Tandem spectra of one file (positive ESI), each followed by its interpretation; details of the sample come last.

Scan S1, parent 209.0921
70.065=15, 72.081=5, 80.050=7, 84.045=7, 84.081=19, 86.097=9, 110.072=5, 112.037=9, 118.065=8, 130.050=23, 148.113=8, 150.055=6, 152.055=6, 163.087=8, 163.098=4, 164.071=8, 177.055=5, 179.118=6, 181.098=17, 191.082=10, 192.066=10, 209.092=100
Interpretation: Ion C10H13N2O3+, likely [M+H]+ of C10H12N2O3; structure open. Energy setting: 30.
Peaks: m/z 70.065 C4H8N+ loss of C6H5NO3 | m/z 72.081 C4H10N+ loss of C6H3NO3 | m/z 80.050 C5H6N+ loss of C5H7NO3 | m/z 84.045 C4H6NO+ loss of C6H7NO2 | m/z 84.081 C5H10N+ loss of C5H3NO3 | m/z 118.065 C8H8N+ loss of C2H5NO3 | m/z 130.050 C5H8NO3+ loss of C5H5N | m/z 150.055 C8H8NO2+ loss of C2H5NO | m/z 163.087 C9H11N2O+ loss of CH2O2 | m/z 164.071 C9H10NO2+ loss of CH3NO | m/z 181.098 C9H13N2O2+ loss of CO | m/z 191.082 C10H11N2O2+ loss of H2O | m/z 192.066 C10H10NO3+ loss of NH3 | m/z 209.092 precursor

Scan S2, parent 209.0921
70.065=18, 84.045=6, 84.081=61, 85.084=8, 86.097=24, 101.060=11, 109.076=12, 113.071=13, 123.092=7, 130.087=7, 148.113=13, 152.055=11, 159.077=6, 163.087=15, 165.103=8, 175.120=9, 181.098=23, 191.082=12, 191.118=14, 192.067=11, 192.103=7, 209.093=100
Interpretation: Ion C10H13N2O3+, likely [M+H]+ of C10H12N2O3; structure open. Energy setting: 30.
Peaks: m/z 70.065 C4H8N+ loss of C6H5NO3 | m/z 84.045 C4H6NO+ loss of C6H7NO2 | m/z 84.081 C5H10N+ loss of C5H3NO3 | m/z 101.060 C5H9O2+ loss of C5H4N2O | m/z 109.076 C6H9N2+ loss of C4H4O3 | m/z 113.071 C5H9N2O+ loss of C5H4O2 | m/z 123.092 C7H11N2+ loss of C3H2O3 | m/z 159.077 C6H11N2O3+ loss of C4H2 | m/z 163.087 C9H11N2O+ loss of CH2O2 | m/z 165.103 C9H13N2O+ loss of CO2 | m/z 181.098 C9H13N2O2+ loss of CO | m/z 191.082 C10H11N2O2+ loss of H2O | m/z 192.067 C10H10NO3+ loss of NH3 | m/z 209.093 precursor

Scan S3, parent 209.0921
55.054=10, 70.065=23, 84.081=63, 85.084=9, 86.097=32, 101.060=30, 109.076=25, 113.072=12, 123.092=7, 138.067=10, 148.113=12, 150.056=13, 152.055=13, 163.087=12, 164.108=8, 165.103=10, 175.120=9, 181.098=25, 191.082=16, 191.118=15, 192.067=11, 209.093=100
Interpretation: Composition C10H13N2O3+; not identified further. Energy setting: 30.
Peaks: m/z 55.054 C4H7+ loss of C6H6N2O3 | m/z 70.065 C4H8N+ loss of C6H5NO3 | m/z 84.081 C5H10N+ loss of C5H3NO3 | m/z 101.060 C5H9O2+ loss of C5H4N2O | m/z 109.076 C6H9N2+ loss of C4H4O3 | m/z 113.072 C5H9N2O+ loss of C5H4O2 | m/z 123.092 C7H11N2+ loss of C3H2O3 | m/z 150.056 C8H8NO2+ loss of C2H5NO | m/z 163.087 C9H11N2O+ loss of CH2O2 | m/z 165.103 C9H13N2O+ loss of CO2 | m/z 181.098 C9H13N2O2+ loss of CO | m/z 191.082 C10H11N2O2+ loss of H2O | m/z 192.067 C10H10NO3+ loss of NH3 | m/z 209.093 precursor

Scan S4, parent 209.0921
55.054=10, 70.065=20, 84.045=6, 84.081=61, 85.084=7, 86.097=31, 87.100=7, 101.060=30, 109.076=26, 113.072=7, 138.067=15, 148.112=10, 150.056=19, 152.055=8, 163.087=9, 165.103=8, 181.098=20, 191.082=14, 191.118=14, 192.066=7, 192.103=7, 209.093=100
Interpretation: Composition C10H13N2O3+; not identified further. Energy setting: 30.
Peaks: m/z 55.054 C4H7+ loss of C6H6N2O3 | m/z 70.065 C4H8N+ loss of C6H5NO3 | m/z 84.045 C4H6NO+ loss of C6H7NO2 | m/z 84.081 C5H10N+ loss of C5H3NO3 | m/z 101.060 C5H9O2+ loss of C5H4N2O | m/z 109.076 C6H9N2+ loss of C4H4O3 | m/z 113.072 C5H9N2O+ loss of C5H4O2 | m/z 150.056 C8H8NO2+ loss of C2H5NO | m/z 163.087 C9H11N2O+ loss of CH2O2 | m/z 165.103 C9H13N2O+ loss of CO2 | m/z 181.098 C9H13N2O2+ loss of CO | m/z 191.082 C10H11N2O2+ loss of H2O | m/z 192.066 C10H10NO3+ loss of NH3 | m/z 209.093 precursor

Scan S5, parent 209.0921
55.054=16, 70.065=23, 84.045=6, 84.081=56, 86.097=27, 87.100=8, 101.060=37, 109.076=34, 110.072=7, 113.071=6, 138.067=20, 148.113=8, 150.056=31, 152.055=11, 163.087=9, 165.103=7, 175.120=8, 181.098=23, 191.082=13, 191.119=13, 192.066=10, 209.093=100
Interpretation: Composition C10H13N2O3+; not identified further. Energy setting: 30.
Peaks: m/z 55.054 C4H7+ loss of C6H6N2O3 | m/z 70.065 C4H8N+ loss of C6H5NO3 | m/z 84.045 C4H6NO+ loss of C6H7NO2 | m/z 84.081 C5H10N+ loss of C5H3NO3 | m/z 101.060 C5H9O2+ loss of C5H4N2O | m/z 109.076 C6H9N2+ loss of C4H4O3 | m/z 113.071 C5H9N2O+ loss of C5H4O2 | m/z 150.056 C8H8NO2+ loss of C2H5NO | m/z 163.087 C9H11N2O+ loss of CH2O2 | m/z 165.103 C9H13N2O+ loss of CO2 | m/z 181.098 C9H13N2O2+ loss of CO | m/z 191.082 C10H11N2O2+ loss of H2O | m/z 192.066 C10H10NO3+ loss of NH3 | m/z 209.093 precursor

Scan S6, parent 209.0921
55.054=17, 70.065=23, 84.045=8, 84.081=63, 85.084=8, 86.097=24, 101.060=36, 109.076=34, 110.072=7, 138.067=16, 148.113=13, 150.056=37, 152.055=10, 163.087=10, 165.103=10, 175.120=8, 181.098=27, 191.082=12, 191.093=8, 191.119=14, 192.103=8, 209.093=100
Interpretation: Composition C10H13N2O3+; not identified further. Energy setting: 30.
Peaks: m/z 55.054 C4H7+ loss of C6H6N2O3 | m/z 70.065 C4H8N+ loss of C6H5NO3 | m/z 84.045 C4H6NO+ loss of C6H7NO2 | m/z 84.081 C5H10N+ loss of C5H3NO3 | m/z 101.060 C5H9O2+ loss of C5H4N2O | m/z 109.076 C6H9N2+ loss of C4H4O3 | m/z 150.056 C8H8NO2+ loss of C2H5NO | m/z 163.087 C9H11N2O+ loss of CH2O2 | m/z 165.103 C9H13N2O+ loss of CO2 | m/z 181.098 C9H13N2O2+ loss of CO | m/z 191.082 C10H11N2O2+ loss of H2O | m/z 209.093 precursor

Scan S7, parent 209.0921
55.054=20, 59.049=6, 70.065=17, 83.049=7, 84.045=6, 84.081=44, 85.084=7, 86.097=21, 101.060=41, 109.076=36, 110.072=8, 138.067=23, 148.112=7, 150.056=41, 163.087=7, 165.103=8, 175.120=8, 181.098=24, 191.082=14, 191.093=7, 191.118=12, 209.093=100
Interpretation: Composition C10H13N2O3+; not identified further. Energy setting: 30.
Peaks: m/z 55.054 C4H7+ loss of C6H6N2O3 | m/z 59.049 C3H7O+ loss of C7H6N2O2 | m/z 70.065 C4H8N+ loss of C6H5NO3 | m/z 83.049 C5H7O+ loss of C5H6N2O2 | m/z 84.045 C4H6NO+ loss of C6H7NO2 | m/z 84.081 C5H10N+ loss of C5H3NO3 | m/z 101.060 C5H9O2+ loss of C5H4N2O | m/z 109.076 C6H9N2+ loss of C4H4O3 | m/z 150.056 C8H8NO2+ loss of C2H5NO | m/z 163.087 C9H11N2O+ loss of CH2O2 | m/z 165.103 C9H13N2O+ loss of CO2 | m/z 181.098 C9H13N2O2+ loss of CO | m/z 191.082 C10H11N2O2+ loss of H2O | m/z 209.093 precursor

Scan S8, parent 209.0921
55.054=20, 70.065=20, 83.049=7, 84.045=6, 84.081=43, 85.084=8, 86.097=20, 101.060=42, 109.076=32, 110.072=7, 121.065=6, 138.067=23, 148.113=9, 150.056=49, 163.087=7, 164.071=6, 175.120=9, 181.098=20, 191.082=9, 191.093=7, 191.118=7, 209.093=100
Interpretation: Composition C10H13N2O3+; not identified further. Energy setting: 30.
Peaks: m/z 55.054 C4H7+ loss of C6H6N2O3 | m/z 70.065 C4H8N+ loss of C6H5NO3 | m/z 83.049 C5H7O+ loss of C5H6N2O2 | m/z 84.045 C4H6NO+ loss of C6H7NO2 | m/z 84.081 C5H10N+ loss of C5H3NO3 | m/z 101.060 C5H9O2+ loss of C5H4N2O | m/z 109.076 C6H9N2+ loss of C4H4O3 | m/z 121.065 C8H9O+ loss of C2H4N2O2 | m/z 150.056 C8H8NO2+ loss of C2H5NO | m/z 163.087 C9H11N2O+ loss of CH2O2 | m/z 164.071 C9H10NO2+ loss of CH3NO | m/z 181.098 C9H13N2O2+ loss of CO | m/z 191.082 C10H11N2O2+ loss of H2O | m/z 209.093 precursor

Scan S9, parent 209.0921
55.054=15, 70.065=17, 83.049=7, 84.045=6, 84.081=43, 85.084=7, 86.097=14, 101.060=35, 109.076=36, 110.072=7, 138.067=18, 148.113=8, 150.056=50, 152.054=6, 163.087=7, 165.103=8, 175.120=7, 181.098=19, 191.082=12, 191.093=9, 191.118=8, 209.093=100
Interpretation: Composition C10H13N2O3+; not identified further. Energy setting: 30.
Peaks: m/z 55.054 C4H7+ loss of C6H6N2O3 | m/z 70.065 C4H8N+ loss of C6H5NO3 | m/z 83.049 C5H7O+ loss of C5H6N2O2 | m/z 84.045 C4H6NO+ loss of C6H7NO2 | m/z 84.081 C5H10N+ loss of C5H3NO3 | m/z 101.060 C5H9O2+ loss of C5H4N2O | m/z 109.076 C6H9N2+ loss of C4H4O3 | m/z 150.056 C8H8NO2+ loss of C2H5NO | m/z 163.087 C9H11N2O+ loss of CH2O2 | m/z 165.103 C9H13N2O+ loss of CO2 | m/z 181.098 C9H13N2O2+ loss of CO | m/z 191.082 C10H11N2O2+ loss of H2O | m/z 209.093 precursor

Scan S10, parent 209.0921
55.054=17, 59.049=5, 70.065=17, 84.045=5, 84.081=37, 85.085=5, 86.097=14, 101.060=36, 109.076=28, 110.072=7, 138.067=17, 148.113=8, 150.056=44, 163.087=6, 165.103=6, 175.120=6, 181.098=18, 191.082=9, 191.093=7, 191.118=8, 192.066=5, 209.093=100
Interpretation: Composition C10H13N2O3+; not identified further. Energy setting: 30.
Peaks: m/z 55.054 C4H7+ loss of C6H6N2O3 | m/z 59.049 C3H7O+ loss of C7H6N2O2 | m/z 70.065 C4H8N+ loss of C6H5NO3 | m/z 84.045 C4H6NO+ loss of C6H7NO2 | m/z 84.081 C5H10N+ loss of C5H3NO3 | m/z 101.060 C5H9O2+ loss of C5H4N2O | m/z 109.076 C6H9N2+ loss of C4H4O3 | m/z 150.056 C8H8NO2+ loss of C2H5NO | m/z 163.087 C9H11N2O+ loss of CH2O2 | m/z 165.103 C9H13N2O+ loss of CO2 | m/z 181.098 C9H13N2O2+ loss of CO | m/z 191.082 C10H11N2O2+ loss of H2O | m/z 192.066 C10H10NO3+ loss of NH3 | m/z 209.093 precursor

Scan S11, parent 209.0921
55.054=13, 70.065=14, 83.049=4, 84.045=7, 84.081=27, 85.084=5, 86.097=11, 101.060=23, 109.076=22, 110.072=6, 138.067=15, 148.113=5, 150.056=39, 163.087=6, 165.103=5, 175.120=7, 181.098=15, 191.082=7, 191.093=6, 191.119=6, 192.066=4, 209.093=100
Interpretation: Composition C10H13N2O3+; not identified further. Energy setting: 30.
Peaks: m/z 55.054 C4H7+ loss of C6H6N2O3 | m/z 70.065 C4H8N+ loss of C6H5NO3 | m/z 83.049 C5H7O+ loss of C5H6N2O2 | m/z 84.045 C4H6NO+ loss of C6H7NO2 | m/z 84.081 C5H10N+ loss of C5H3NO3 | m/z 101.060 C5H9O2+ loss of C5H4N2O | m/z 109.076 C6H9N2+ loss of C4H4O3 | m/z 150.056 C8H8NO2+ loss of C2H5NO | m/z 163.087 C9H11N2O+ loss of CH2O2 | m/z 165.103 C9H13N2O+ loss of CO2 | m/z 181.098 C9H13N2O2+ loss of CO | m/z 191.082 C10H11N2O2+ loss of H2O | m/z 192.066 C10H10NO3+ loss of NH3 | m/z 209.093 precursor

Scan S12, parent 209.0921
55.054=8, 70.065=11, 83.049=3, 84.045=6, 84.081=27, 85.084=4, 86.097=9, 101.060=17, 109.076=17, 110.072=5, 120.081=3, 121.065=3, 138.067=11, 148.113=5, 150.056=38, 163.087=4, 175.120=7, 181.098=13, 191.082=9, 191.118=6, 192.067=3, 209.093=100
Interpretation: Composition C10H13N2O3+; not identified further. Energy setting: 30.
Peaks: m/z 55.054 C4H7+ loss of C6H6N2O3 | m/z 70.065 C4H8N+ loss of C6H5NO3 | m/z 83.049 C5H7O+ loss of C5H6N2O2 | m/z 84.045 C4H6NO+ loss of C6H7NO2 | m/z 84.081 C5H10N+ loss of C5H3NO3 | m/z 101.060 C5H9O2+ loss of C5H4N2O | m/z 109.076 C6H9N2+ loss of C4H4O3 | m/z 120.081 C8H10N+ loss of C2H3NO3 | m/z 121.065 C8H9O+ loss of C2H4N2O2 | m/z 150.056 C8H8NO2+ loss of C2H5NO | m/z 163.087 C9H11N2O+ loss of CH2O2 | m/z 181.098 C9H13N2O2+ loss of CO | m/z 191.082 C10H11N2O2+ loss of H2O | m/z 192.067 C10H10NO3+ loss of NH3 | m/z 209.093 precursor

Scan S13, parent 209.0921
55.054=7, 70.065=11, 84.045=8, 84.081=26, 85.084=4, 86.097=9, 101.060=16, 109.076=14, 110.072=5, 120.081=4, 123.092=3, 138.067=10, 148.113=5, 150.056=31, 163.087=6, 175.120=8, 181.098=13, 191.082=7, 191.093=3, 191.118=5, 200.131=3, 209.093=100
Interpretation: Composition C10H13N2O3+; not identified further. Energy setting: 30.
Peaks: m/z 55.054 C4H7+ loss of C6H6N2O3 | m/z 70.065 C4H8N+ loss of C6H5NO3 | m/z 84.045 C4H6NO+ loss of C6H7NO2 | m/z 84.081 C5H10N+ loss of C5H3NO3 | m/z 101.060 C5H9O2+ loss of C5H4N2O | m/z 109.076 C6H9N2+ loss of C4H4O3 | m/z 120.081 C8H10N+ loss of C2H3NO3 | m/z 123.092 C7H11N2+ loss of C3H2O3 | m/z 150.056 C8H8NO2+ loss of C2H5NO | m/z 163.087 C9H11N2O+ loss of CH2O2 | m/z 181.098 C9H13N2O2+ loss of CO | m/z 191.082 C10H11N2O2+ loss of H2O | m/z 209.093 precursor

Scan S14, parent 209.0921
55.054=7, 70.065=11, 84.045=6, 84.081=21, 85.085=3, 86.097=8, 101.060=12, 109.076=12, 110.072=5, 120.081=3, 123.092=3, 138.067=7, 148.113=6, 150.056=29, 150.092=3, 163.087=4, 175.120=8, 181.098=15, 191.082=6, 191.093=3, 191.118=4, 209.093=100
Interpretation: Composition C10H13N2O3+; not identified further. Energy setting: 30.
Peaks: m/z 55.054 C4H7+ loss of C6H6N2O3 | m/z 70.065 C4H8N+ loss of C6H5NO3 | m/z 84.045 C4H6NO+ loss of C6H7NO2 | m/z 84.081 C5H10N+ loss of C5H3NO3 | m/z 101.060 C5H9O2+ loss of C5H4N2O | m/z 109.076 C6H9N2+ loss of C4H4O3 | m/z 120.081 C8H10N+ loss of C2H3NO3 | m/z 123.092 C7H11N2+ loss of C3H2O3 | m/z 150.056 C8H8NO2+ loss of C2H5NO | m/z 150.092 C9H12NO+ loss of CHNO2 | m/z 163.087 C9H11N2O+ loss of CH2O2 | m/z 181.098 C9H13N2O2+ loss of CO | m/z 191.082 C10H11N2O2+ loss of H2O | m/z 209.093 precursor

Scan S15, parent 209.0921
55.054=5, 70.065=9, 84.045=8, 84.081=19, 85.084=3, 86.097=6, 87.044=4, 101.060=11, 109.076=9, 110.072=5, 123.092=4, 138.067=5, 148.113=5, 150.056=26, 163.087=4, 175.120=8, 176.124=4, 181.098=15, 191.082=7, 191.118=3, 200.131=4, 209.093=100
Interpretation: Composition C10H13N2O3+; not identified further. Energy setting: 30.
Peaks: m/z 55.054 C4H7+ loss of C6H6N2O3 | m/z 70.065 C4H8N+ loss of C6H5NO3 | m/z 84.045 C4H6NO+ loss of C6H7NO2 | m/z 84.081 C5H10N+ loss of C5H3NO3 | m/z 87.044 C4H7O2+ loss of C6H6N2O | m/z 101.060 C5H9O2+ loss of C5H4N2O | m/z 109.076 C6H9N2+ loss of C4H4O3 | m/z 123.092 C7H11N2+ loss of C3H2O3 | m/z 150.056 C8H8NO2+ loss of C2H5NO | m/z 163.087 C9H11N2O+ loss of CH2O2 | m/z 181.098 C9H13N2O2+ loss of CO | m/z 191.082 C10H11N2O2+ loss of H2O | m/z 209.093 precursor

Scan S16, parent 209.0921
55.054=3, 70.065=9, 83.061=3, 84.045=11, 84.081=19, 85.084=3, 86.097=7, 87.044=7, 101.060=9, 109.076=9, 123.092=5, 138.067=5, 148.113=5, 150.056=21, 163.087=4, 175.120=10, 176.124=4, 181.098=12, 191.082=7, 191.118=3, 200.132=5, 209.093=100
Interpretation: Composition C10H13N2O3+; not identified further. Energy setting: 30.
Peaks: m/z 55.054 C4H7+ loss of C6H6N2O3 | m/z 70.065 C4H8N+ loss of C6H5NO3 | m/z 83.061 C4H7N2+ loss of C6H6O3 | m/z 84.045 C4H6NO+ loss of C6H7NO2 | m/z 84.081 C5H10N+ loss of C5H3NO3 | m/z 87.044 C4H7O2+ loss of C6H6N2O | m/z 101.060 C5H9O2+ loss of C5H4N2O | m/z 109.076 C6H9N2+ loss of C4H4O3 | m/z 123.092 C7H11N2+ loss of C3H2O3 | m/z 150.056 C8H8NO2+ loss of C2H5NO | m/z 163.087 C9H11N2O+ loss of CH2O2 | m/z 181.098 C9H13N2O2+ loss of CO | m/z 191.082 C10H11N2O2+ loss of H2O | m/z 209.093 precursor

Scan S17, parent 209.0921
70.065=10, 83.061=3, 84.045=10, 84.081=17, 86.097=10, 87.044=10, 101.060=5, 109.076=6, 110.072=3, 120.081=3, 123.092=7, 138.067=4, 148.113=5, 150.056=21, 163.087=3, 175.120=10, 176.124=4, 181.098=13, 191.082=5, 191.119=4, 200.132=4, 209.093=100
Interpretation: Composition C10H13N2O3+; not identified further. Energy setting: 30.
Peaks: m/z 70.065 C4H8N+ loss of C6H5NO3 | m/z 83.061 C4H7N2+ loss of C6H6O3 | m/z 84.045 C4H6NO+ loss of C6H7NO2 | m/z 84.081 C5H10N+ loss of C5H3NO3 | m/z 87.044 C4H7O2+ loss of C6H6N2O | m/z 101.060 C5H9O2+ loss of C5H4N2O | m/z 109.076 C6H9N2+ loss of C4H4O3 | m/z 120.081 C8H10N+ loss of C2H3NO3 | m/z 123.092 C7H11N2+ loss of C3H2O3 | m/z 150.056 C8H8NO2+ loss of C2H5NO | m/z 163.087 C9H11N2O+ loss of CH2O2 | m/z 181.098 C9H13N2O2+ loss of CO | m/z 191.082 C10H11N2O2+ loss of H2O | m/z 209.093 precursor

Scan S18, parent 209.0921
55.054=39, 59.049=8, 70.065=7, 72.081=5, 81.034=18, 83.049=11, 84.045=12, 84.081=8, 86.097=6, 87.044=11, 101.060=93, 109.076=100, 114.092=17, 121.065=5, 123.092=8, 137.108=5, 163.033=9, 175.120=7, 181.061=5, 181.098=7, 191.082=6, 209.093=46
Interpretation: Ion C10H13N2O3+, likely [M+H]+ of C10H12N2O3; structure open. Energy setting: 30.
Peaks: m/z 55.054 C4H7+ loss of C6H6N2O3 | m/z 59.049 C3H7O+ loss of C7H6N2O2 | m/z 70.065 C4H8N+ loss of C6H5NO3 | m/z 72.081 C4H10N+ loss of C6H3NO3 | m/z 81.034 C5H5O+ loss of C5H8N2O2 | m/z 83.049 C5H7O+ loss of C5H6N2O2 | m/z 84.045 C4H6NO+ loss of C6H7NO2 | m/z 84.081 C5H10N+ loss of C5H3NO3 | m/z 87.044 C4H7O2+ loss of C6H6N2O | m/z 101.060 C5H9O2+ loss of C5H4N2O | m/z 109.076 C6H9N2+ loss of C4H4O3 | m/z 121.065 C8H9O+ loss of C2H4N2O2 | m/z 123.092 C7H11N2+ loss of C3H2O3 | m/z 137.108 C8H13N2+ loss of C2O3 | m/z 181.061 C8H9N2O3+ loss of C2H4 | m/z 181.098 C9H13N2O2+ loss of CO | m/z 191.082 C10H11N2O2+ loss of H2O | m/z 209.093 precursor

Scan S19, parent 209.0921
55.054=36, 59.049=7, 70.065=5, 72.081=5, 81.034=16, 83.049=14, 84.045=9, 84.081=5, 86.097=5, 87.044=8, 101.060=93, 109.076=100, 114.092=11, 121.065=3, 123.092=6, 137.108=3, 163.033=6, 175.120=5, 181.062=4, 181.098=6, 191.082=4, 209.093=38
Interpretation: Ion C10H13N2O3+, likely [M+H]+ of C10H12N2O3; structure open. Energy setting: 30.
Peaks: m/z 55.054 C4H7+ loss of C6H6N2O3 | m/z 59.049 C3H7O+ loss of C7H6N2O2 | m/z 70.065 C4H8N+ loss of C6H5NO3 | m/z 72.081 C4H10N+ loss of C6H3NO3 | m/z 81.034 C5H5O+ loss of C5H8N2O2 | m/z 83.049 C5H7O+ loss of C5H6N2O2 | m/z 84.045 C4H6NO+ loss of C6H7NO2 | m/z 84.081 C5H10N+ loss of C5H3NO3 | m/z 87.044 C4H7O2+ loss of C6H6N2O | m/z 101.060 C5H9O2+ loss of C5H4N2O | m/z 109.076 C6H9N2+ loss of C4H4O3 | m/z 123.092 C7H11N2+ loss of C3H2O3 | m/z 181.098 C9H13N2O2+ loss of CO | m/z 191.082 C10H11N2O2+ loss of H2O | m/z 209.093 precursor

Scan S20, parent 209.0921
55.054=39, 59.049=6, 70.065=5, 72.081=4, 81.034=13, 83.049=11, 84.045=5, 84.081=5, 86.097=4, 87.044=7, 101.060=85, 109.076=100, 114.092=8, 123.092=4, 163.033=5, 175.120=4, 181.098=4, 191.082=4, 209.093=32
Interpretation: Ion C10H13N2O3+, likely [M+H]+ of C10H12N2O3; structure open. Energy setting: 30.
Peaks: m/z 55.054 C4H7+ loss of C6H6N2O3 | m/z 59.049 C3H7O+ loss of C7H6N2O2 | m/z 70.065 C4H8N+ loss of C6H5NO3 | m/z 81.034 C5H5O+ loss of C5H8N2O2 | m/z 83.049 C5H7O+ loss of C5H6N2O2 | m/z 84.045 C4H6NO+ loss of C6H7NO2 | m/z 84.081 C5H10N+ loss of C5H3NO3 | m/z 87.044 C4H7O2+ loss of C6H6N2O | m/z 101.060 C5H9O2+ loss of C5H4N2O | m/z 109.076 C6H9N2+ loss of C4H4O3 | m/z 123.092 C7H11N2+ loss of C3H2O3 | m/z 181.098 C9H13N2O2+ loss of CO | m/z 209.093 precursor

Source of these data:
Acquired on: Thermo Orbitrap Exploris 480
Run details: clinical group: ME/CFS patient; material: feces; extract: 50% methanol, C18 solid phase extraction; sample source: Fecal sample; condition: MECFS; chromatography: Reversed phase; CORTECS UPLC T3 (50 x 2.1mm, 1.6um)
Data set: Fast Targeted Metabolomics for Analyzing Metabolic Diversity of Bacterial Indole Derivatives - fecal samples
